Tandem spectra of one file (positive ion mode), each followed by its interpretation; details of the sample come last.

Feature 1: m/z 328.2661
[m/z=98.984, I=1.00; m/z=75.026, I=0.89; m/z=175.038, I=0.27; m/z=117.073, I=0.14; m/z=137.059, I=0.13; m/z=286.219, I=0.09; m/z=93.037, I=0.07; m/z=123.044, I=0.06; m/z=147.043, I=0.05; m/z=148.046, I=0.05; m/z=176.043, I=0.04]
Not annotated. Observed at 472 s.

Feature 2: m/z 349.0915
[m/z=123.044, I=1.00 [C7H7O2+]; m/z=151.039, I=0.45 [C8H7O3+]; m/z=303.086, I=0.40 [C16H15O6+ (loss of CH2O2)]; m/z=147.044, I=0.13 [C9H7O2+]; m/z=179.033, I=0.12 [C9H7O4+]; m/z=60.044, I=0.10; m/z=77.023, I=0.09 [C2H5O3+]; m/z=151.112, I=0.08; m/z=137.059, I=0.08 [C8H9O2+]; m/z=165.055, I=0.08 [C9H9O3+]; m/z=285.076, I=0.08 [C16H13O5+ (loss of CH2O2 + H2O)]; m/z=181.049, I=0.07 [C9H9O4+]; m/z=75.026, I=0.07; m/z=193.049, I=0.07 [C10H9O4+]; m/z=260.948, I=0.06; m/z=223.976, I=0.05; m/z=109.101, I=0.05; m/z=63.056, I=0.05; m/z=97.981, I=0.05; m/z=84.887, I=0.04]
Ion C17H17O8+, likely [M+H]+ of C17H16O8; structure open. Observed at 475 s.
Chance of each structure for C17H16O8 [M+H]+: 35% O=C(O)Cc1c(O)cc(O)c2c1OC(c1ccc(O)c(O)c1)C(O)C2 | 8% O=C(O)Cc1c(O)cc2c(c1O)CC(O)C(c1ccc(O)c(O)c1)O2 | 57% none of these

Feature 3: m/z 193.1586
[m/z=83.049, I=1.00 [C5H7O+]; m/z=175.039, I=0.63; m/z=135.117, I=0.43 [C10H15+ (loss of C3H6O)]; m/z=175.148, I=0.42 [C13H19+ (loss of H2O)]; m/z=133.065, I=0.41; m/z=81.070, I=0.40 [C6H9+]; m/z=133.101, I=0.35 [C10H13+ (loss of C3H8O)]; m/z=119.085, I=0.32 [C9H11+ (loss of C4H10O)]; m/z=109.101, I=0.32 [C8H13+ (loss of C5H8O)]; m/z=193.159, I=0.31 [C13H21O+ (precursor)]; m/z=137.096, I=0.29 [C9H13O+ (loss of C4H8)]; m/z=95.085, I=0.27 [C7H11+ (loss of C6H10O)]; m/z=147.080, I=0.27; m/z=107.085, I=0.23 [C8H11+ (loss of C5H10O)]; m/z=55.055, I=0.21 [C4H7+]; m/z=93.070, I=0.16 [C7H9+]; m/z=69.070, I=0.15 [C5H9+]; m/z=123.117, I=0.15 [C9H15+ (loss of C4H6O)]; m/z=121.101, I=0.13 [C9H13+ (loss of C4H8O)]; m/z=111.081, I=0.12 [C7H11O+ (loss of C6H10)]; m/z=59.049, I=0.11 [C3H7O+]; m/z=105.070, I=0.11 [C8H9+ (loss of C5H12O)]]
Ion formula C13H21O+; adduct and structure open. Observed at 475 s.

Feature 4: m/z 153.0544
[m/z=125.060, I=1.00 [C7H9O2+ (loss of CO)]; m/z=111.044, I=0.56 [C6H7O2+ (loss of C2H2O)]; m/z=93.033, I=0.49 [C6H5O+ (loss of C2H4O2)]; m/z=73.065, I=0.47; m/z=153.054, I=0.38 [C8H9O3+ (precursor)]; m/z=65.039, I=0.37 [C5H5+ (loss of C3H4O3)]; m/z=89.060, I=0.26; m/z=135.101, I=0.16; m/z=110.036, I=0.09; m/z=117.091, I=0.09; m/z=111.968, I=0.07; m/z=126.063, I=0.07; m/z=93.070, I=0.06; m/z=123.044, I=0.06; m/z=107.085, I=0.05]
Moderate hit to Vanillin, COc1cc(C=O)ccc1O; C8H8O3 as [M+H]+. The formula is firmer than the structure. The spectrum does not separate it from 3-Methylsalicylic acid (Cc1cccc(C(=O)O)c1O). Observed at 476 s.

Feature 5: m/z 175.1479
[m/z=175.148, I=1.00 [C13H19+ (precursor)]; m/z=133.101, I=0.63 [C10H13+ (loss of C3H6)]; m/z=119.085, I=0.53 [C9H11+ (loss of C4H8)]; m/z=147.080, I=0.25; m/z=105.070, I=0.10 [C8H9+ (loss of C5H10)]; m/z=147.116, I=0.08 [C11H15+ (loss of C2H4)]; m/z=95.085, I=0.07 [C7H11+ (loss of C6H8)]; m/z=81.070, I=0.06 [C6H9+ (loss of C7H10)]; m/z=91.054, I=0.06 [C7H7+ (loss of C6H12)]; m/z=69.070, I=0.05 [C5H9+]; m/z=107.085, I=0.05 [C8H11+ (loss of C5H8)]; m/z=134.105, I=0.05; m/z=133.065, I=0.05; m/z=106.992, I=0.05; m/z=120.089, I=0.03; m/z=78.997, I=0.03; m/z=120.080, I=0.03; m/z=93.070, I=0.03 [C7H9+ (loss of C6H10)]]
Ion formula C13H19+; adduct and structure open. Observed at 476 s.
Chance of each structure for C13H20O [M+H-H2O]+: 12% 2,5,5-trimethyl-1,3,6,7-tetrahydronaphthalen-2-ol, CC1(O)CC=C2C(=CCCC2(C)C)C1 | 3% CC1=CC2=CC(O)CC(C)(C)C2CC1 (in silico) | 85% none of these

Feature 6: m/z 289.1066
[m/z=137.059, I=1.00 [C8H9O2+]; m/z=123.044, I=0.27 [C7H7O2+]; m/z=107.049, I=0.11 [C7H7O+]; m/z=149.059, I=0.10 [C9H9O2+]; m/z=139.039, I=0.09 [C7H7O3+]; m/z=147.044, I=0.06 [C9H7O2+]; m/z=138.063, I=0.06]
Ion C16H17O5+, likely [M+H]+ of C16H16O5; structure open. Observed at 476 s.

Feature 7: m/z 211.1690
[m/z=109.101, I=1.00 [C8H13+]; m/z=175.148, I=0.70 [C13H19+ (loss of 2 H2O)]; m/z=133.101, I=0.69 [C10H13+ (loss of C3H10O2)]; m/z=95.085, I=0.68 [C7H11+]; m/z=107.049, I=0.53 [C7H7O+]; m/z=133.065, I=0.53; m/z=119.085, I=0.43; m/z=149.060, I=0.39; m/z=137.096, I=0.36 [C9H13O+ (loss of C4H10O)]; m/z=135.117, I=0.36 [C10H15+ (loss of C3H8O2)]; m/z=193.049, I=0.34; m/z=147.080, I=0.32; m/z=165.054, I=0.28; m/z=81.070, I=0.27 [C6H9+]; m/z=107.085, I=0.21 [C8H11+]; m/z=105.033, I=0.20; m/z=123.116, I=0.20 [C9H15+ (loss of C4H8O2)]; m/z=151.038, I=0.20; m/z=93.070, I=0.19 [C7H9+]; m/z=67.054, I=0.19 [C5H7+]; m/z=167.070, I=0.19; m/z=99.044, I=0.17 [C5H7O2+]]
Ion formula C13H23O2+; adduct and structure open. Observed at 477 s.

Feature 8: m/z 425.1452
[m/z=187.039, I=1.00 [C11H7O3+]; m/z=263.091, I=0.86 [C14H15O5+]; m/z=203.070, I=0.19 [C12H11O3+]; m/z=137.060, I=0.09 [C8H9O2+]; m/z=188.042, I=0.08; m/z=215.128, I=0.08 [C11H19O4+]; m/z=245.079, I=0.07 [C14H13O4+]; m/z=85.028, I=0.06 [C4H5O2+]; m/z=191.034, I=0.06 [C10H7O4+]; m/z=227.069, I=0.06 [C14H11O3+]; m/z=123.044, I=0.06 [C7H7O2+]; m/z=59.049, I=0.06 [C3H7O+]; m/z=343.998, I=0.05; m/z=151.039, I=0.05 [C8H7O3+]; m/z=167.070, I=0.05 [C9H11O3+]; m/z=190.913, I=0.04; m/z=272.099, I=0.04; m/z=270.277, I=0.04; m/z=184.992, I=0.04 [C3H5O9+]; m/z=165.003, I=0.04 [C4H5O7+]]
Ion C20H25O10+, likely [M+H]+ of C20H24O10; structure open. Observed at 478 s.
Chance of each structure for C20H24O10 [M+H]+: 21% Apterin, CC(C)(OC1OC(CO)C(O)C(O)C1O)C1Oc2ccc3ccc(=O)oc3c2C1O | 16% Smyrindioloside, CC(C)(OC1OC(CO)C(O)C(O)C1O)C1Oc2cc3oc(=O)ccc3cc2C1O | 15% CC(C)(O)C1Oc2cc3oc(=O)ccc3cc2C1OC1OC(CO)C(O)C(O)C1O | 3% CC(C)(O)C1Oc2ccc3ccc(=O)oc3c2C1OC1OC(CO)C(O)C(O)C1O (in silico) | 45% none of these

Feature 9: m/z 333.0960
[m/z=123.044, I=1.00 [C7H7O2+]; m/z=181.049, I=0.82 [C9H9O4+]; m/z=163.039, I=0.76 [C9H7O3+]; m/z=137.059, I=0.62 [C8H9O2+]; m/z=167.070, I=0.51 [C9H11O3+]; m/z=149.060, I=0.50 [C9H9O2+]; m/z=207.065, I=0.40 [C11H11O4+]; m/z=147.044, I=0.37 [C9H7O2+]; m/z=165.054, I=0.26 [C9H9O3+]; m/z=261.112, I=0.14 [C15H17O4+ (loss of C2O3)]; m/z=219.101, I=0.13 [C13H15O3+]; m/z=258.157, I=0.07; m/z=208.070, I=0.07; m/z=299.054, I=0.07 [C16H11O6+ (loss of CH6O)]; m/z=105.033, I=0.06 [C7H5O+]; m/z=91.054, I=0.05 [C7H7+]; m/z=56.001, I=0.05]
Ion C17H17O7+, likely [M+H]+ of C17H16O7; structure open. Observed at 481 s.

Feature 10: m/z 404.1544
[m/z=207.065, I=1.00 [C11H11O4+]; m/z=105.033, I=0.85 [C7H5O+]; m/z=179.070, I=0.81 [C10H11O3+]; m/z=175.039, I=0.24 [C10H7O3+]; m/z=123.044, I=0.14 [C7H7O2+]; m/z=191.034, I=0.13 [C10H7O4+]; m/z=147.044, I=0.06 [C9H7O2+]]
Ion formula C17H26NO10+; adduct and structure open. This ion alone may not settle the call. Observed at 483 s.

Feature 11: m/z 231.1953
[m/z=177.163, I=1.00 [C13H21+ (loss of 3 H2O)]; m/z=121.101, I=0.36 [C9H13+]; m/z=95.085, I=0.21 [C7H11+]; m/z=107.085, I=0.16 [C8H11+]; m/z=81.070, I=0.10 [C6H9+]; m/z=167.070, I=0.08; m/z=178.167, I=0.08; m/z=99.080, I=0.07 [C6H11O+]; m/z=195.174, I=0.04 [C13H23O+ (loss of 2 H2O)]; m/z=109.101, I=0.04 [C8H13+]]
Ion C13H27O3+, likely [M+H]+ of C13H26O3; structure open. Observed at 483 s.

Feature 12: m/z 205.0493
[m/z=205.049, I=1.00 [C11H9O4+ (precursor)]; m/z=149.023, I=0.17 [C8H5O3+ (loss of C3H4O)]; m/z=177.054, I=0.15 [C10H9O3+ (loss of CO)]; m/z=149.060, I=0.07 [C9H9O2+ (loss of C2O2)]; m/z=163.940, I=0.03; m/z=145.929, I=0.03; m/z=175.075, I=0.03; m/z=161.059, I=0.02 [C10H9O2+ (loss of CO2)]; m/z=57.070, I=0.02; m/z=133.064, I=0.02 [C9H9O+ (loss of C2O3)]; m/z=187.075, I=0.01; m/z=176.044, I=0.01; m/z=135.044, I=0.01 [C8H7O2+ (loss of C3H2O2)]; m/z=107.049, I=0.01 [C7H7O+ (loss of C4H2O3)]; m/z=87.044, I=0.01; m/z=105.935, I=0.01]
Ion formula C11H9O4+; adduct and structure open. Observed at 484 s.

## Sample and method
Organisms in the study include: Bacteria, Fungi
Mass spectrometer: Q Exactive Plus
Extract: 50% methanol soak
Material: wood shavings extract
Method: reverse phase LC-MS/MS, Q Exactive Plus
Data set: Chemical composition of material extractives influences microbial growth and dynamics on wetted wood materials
Keywords: metabolomics, built environment, wood
Accession: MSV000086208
